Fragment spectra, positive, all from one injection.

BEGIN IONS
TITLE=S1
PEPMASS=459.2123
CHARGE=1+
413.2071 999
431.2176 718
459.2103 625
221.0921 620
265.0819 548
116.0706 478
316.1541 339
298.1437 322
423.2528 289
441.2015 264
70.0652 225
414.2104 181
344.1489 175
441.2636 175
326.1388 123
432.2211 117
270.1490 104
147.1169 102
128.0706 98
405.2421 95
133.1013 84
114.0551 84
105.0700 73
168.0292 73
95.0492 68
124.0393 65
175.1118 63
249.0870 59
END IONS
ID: The ion is C24H31N2O7+. Estimated probability 0.95. RT = 3.9 min.
Peak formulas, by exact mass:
- 70.0652 C4H8N+
- 95.0492 C6H7O+
- 105.0700 C8H9+
- 114.0551 C5H8NO2+
- 116.0706 C5H10NO2+
- 124.0393 C6H6NO2+
- 128.0706 C6H10NO2+
- 168.0292 C7H6NO4+
- 175.1118 C12H15O+
- 221.0921 C11H13N2O3+
- 249.0870 C12H13N2O4+
- 265.0819 C12H13N2O5+
- 270.1490 C17H20NO2+
- 298.1437 C18H20NO3+
- 316.1541 C18H22NO4+
- 326.1388 C19H20NO4+
- 344.1489 C19H22NO5+
- 413.2071 C23H29N2O5+ (loss of CH2O2)
- 431.2176 C23H31N2O6+ (loss of CO)
- 441.2015 C24H29N2O6+ (loss of H2O)
- 459.2103 C24H31N2O7+ precursor

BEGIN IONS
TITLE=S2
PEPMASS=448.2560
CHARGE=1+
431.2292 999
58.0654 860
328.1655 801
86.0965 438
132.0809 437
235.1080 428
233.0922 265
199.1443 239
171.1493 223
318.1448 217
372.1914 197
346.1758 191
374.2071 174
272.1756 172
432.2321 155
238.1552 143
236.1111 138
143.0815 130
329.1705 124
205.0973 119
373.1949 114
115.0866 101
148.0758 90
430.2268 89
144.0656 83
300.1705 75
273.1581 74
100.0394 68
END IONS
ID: Likely formula C22H30N4O5 ([M+NH4]+, ion C22H34N5O5+). Estimated probability 0.98. RT = 3.8 min.
Peak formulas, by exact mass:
- 58.0654 C3H8N+
- 86.0965 C5H12N+
- 100.0394 C4H6NO2+
- 115.0866 C5H11N2O+
- 132.0809 C9H10N+
- 143.0815 C6H11N2O2+
- 144.0656 C6H10NO3+
- 148.0758 C9H10NO+
- 171.1493 C9H19N2O+
- 199.1443 C10H19N2O2+
- 205.0973 C11H13N2O2+
- 233.0922 C12H13N2O3+
- 235.1080 C12H15N2O3+
- 238.1552 C12H20N3O2+
- 272.1756 C16H22N3O+
- 300.1705 C17H22N3O2+
- 318.1448 C16H20N3O4+
- 328.1655 C18H22N3O3+
- 346.1758 C18H24N3O4+
- 372.1914 C20H26N3O4+ (loss of C2H8N2O)
- 374.2071 C20H28N3O4+ (loss of C2H6N2O)
- 431.2292 C22H31N4O5+ (loss of NH3)

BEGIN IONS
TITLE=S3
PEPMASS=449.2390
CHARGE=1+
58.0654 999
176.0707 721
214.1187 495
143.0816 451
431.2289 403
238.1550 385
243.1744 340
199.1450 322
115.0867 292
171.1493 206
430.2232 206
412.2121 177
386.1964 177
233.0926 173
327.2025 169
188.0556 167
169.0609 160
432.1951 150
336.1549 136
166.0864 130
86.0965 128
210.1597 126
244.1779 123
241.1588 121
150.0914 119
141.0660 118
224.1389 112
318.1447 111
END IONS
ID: Likely formula C22H32N4O6 ([M+H]+, ion C22H33N4O6+). Likely class: Carboxylic acids and derivatives. Estimated probability 0.92. RT = 3.7 min.
Peak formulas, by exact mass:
- 58.0654 C3H8N+
- 86.0965 C5H12N+
- 115.0867 C5H11N2O+
- 141.0660 C6H9N2O2+
- 143.0816 C6H11N2O2+
- 150.0914 C9H12NO+
- 166.0864 C9H12NO2+
- 169.0609 C7H9N2O3+
- 171.1493 C9H19N2O+
- 176.0707 C10H10NO2+
- 188.0556 C7H10NO5+
- 199.1450 C10H19N2O2+
- 210.1597 C11H20N3O+
- 214.1187 C9H16N3O3+
- 224.1389 C11H18N3O2+
- 233.0926 C12H13N2O3+
- 238.1550 C12H20N3O2+
- 241.1588 C17H21O+
- 243.1744 C17H23O+
- 318.1447 C16H20N3O4+
- 327.2025 C15H27N4O4+
- 336.1549 C16H22N3O5+
- 431.2289 C22H31N4O5+ (loss of H2O)

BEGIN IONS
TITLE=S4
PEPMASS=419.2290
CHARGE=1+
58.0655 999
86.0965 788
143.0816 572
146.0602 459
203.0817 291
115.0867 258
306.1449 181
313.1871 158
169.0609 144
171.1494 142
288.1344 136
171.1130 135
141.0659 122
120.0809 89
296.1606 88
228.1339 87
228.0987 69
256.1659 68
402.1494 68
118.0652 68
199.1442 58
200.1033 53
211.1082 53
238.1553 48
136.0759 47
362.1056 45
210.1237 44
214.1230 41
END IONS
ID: Likely formula C21H30N4O5 ([M+H]+, ion C21H31N4O5+). Estimated probability 0.93. RT = 3.7 min.
Peak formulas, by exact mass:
- 58.0655 C3H8N+
- 86.0965 C5H12N+
- 115.0867 C5H11N2O+
- 118.0652 C8H8N+
- 120.0809 C8H10N+
- 136.0759 C8H10NO+
- 141.0659 C6H9N2O2+
- 143.0816 C6H11N2O2+
- 146.0602 C9H8NO+
- 169.0609 C7H9N2O3+
- 171.1130 C8H15N2O2+
- 171.1494 C9H19N2O+
- 199.1442 C10H19N2O2+
- 200.1033 C8H14N3O3+
- 203.0817 C11H11N2O2+
- 210.1237 C10H16N3O2+
- 211.1082 C10H15N2O3+
- 214.1230 C14H16NO+
- 228.0987 C9H14N3O4+
- 228.1339 C10H18N3O3+
- 238.1553 C12H20N3O2+
- 256.1659 C12H22N3O3+
- 288.1344 C15H18N3O3+
- 296.1606 C14H22N3O4+
- 306.1449 C15H20N3O4+
- 313.1871 C14H25N4O4+

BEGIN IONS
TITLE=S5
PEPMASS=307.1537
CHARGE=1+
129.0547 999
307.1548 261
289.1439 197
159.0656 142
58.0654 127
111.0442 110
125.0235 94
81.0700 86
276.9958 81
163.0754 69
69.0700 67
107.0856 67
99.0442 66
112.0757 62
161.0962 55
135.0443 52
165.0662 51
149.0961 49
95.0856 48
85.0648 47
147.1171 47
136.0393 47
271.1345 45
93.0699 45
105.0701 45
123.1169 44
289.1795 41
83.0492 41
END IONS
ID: The ion is C17H23O5+. Estimated probability 0.98. RT = 3.7 min.
Peak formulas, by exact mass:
- 69.0700 C5H9+
- 81.0700 C6H9+
- 83.0492 C5H7O+
- 85.0648 C5H9O+
- 93.0699 C7H9+
- 95.0856 C7H11+
- 99.0442 C5H7O2+
- 105.0701 C8H9+
- 107.0856 C8H11+
- 111.0442 C6H7O2+
- 123.1169 C9H15+
- 125.0235 C6H5O3+
- 129.0547 C6H9O3+
- 135.0443 C8H7O2+
- 149.0961 C10H13O+
- 159.0656 C7H11O4+
- 161.0962 C11H13O+
- 163.0754 C10H11O2+
- 289.1439 C17H21O4+ (loss of H2O)
- 307.1548 C17H23O5+ precursor

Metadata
Organism: Alternaria
MS platform: Q Exactive
Material: fungal culture extract
Method: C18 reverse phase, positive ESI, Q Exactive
Time: 3 weeks
Extract: ethyl acetate
Title: Chemical and Genetic Fungal Diversity
Accession: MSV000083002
